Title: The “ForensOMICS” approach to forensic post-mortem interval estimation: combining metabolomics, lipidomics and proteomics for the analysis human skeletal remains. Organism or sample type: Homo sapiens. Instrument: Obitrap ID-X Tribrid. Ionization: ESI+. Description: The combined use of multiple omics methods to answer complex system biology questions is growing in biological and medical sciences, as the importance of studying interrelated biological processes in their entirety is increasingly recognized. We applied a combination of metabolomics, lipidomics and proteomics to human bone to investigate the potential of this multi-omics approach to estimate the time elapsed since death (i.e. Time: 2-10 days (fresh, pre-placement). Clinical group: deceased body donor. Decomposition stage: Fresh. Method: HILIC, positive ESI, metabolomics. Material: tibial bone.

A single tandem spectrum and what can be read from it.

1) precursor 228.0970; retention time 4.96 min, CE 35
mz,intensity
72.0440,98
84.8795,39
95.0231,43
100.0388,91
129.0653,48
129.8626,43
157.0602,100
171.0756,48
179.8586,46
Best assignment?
Ion formula C9H14N3O4+; adduct and structure open. Estimated probability 0.99.
Peak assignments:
- 72.0440 = C3H6NO+
- 95.0231 = C4H3N2O+
- 100.0388 = C4H6NO2+
- 129.0653 = C5H9N2O2+ loss of C4H5NO2
- 157.0602 = C6H9N2O3+ loss of C3H5NO
- 171.0756 = C7H11N2O3+ loss of C2H3NO
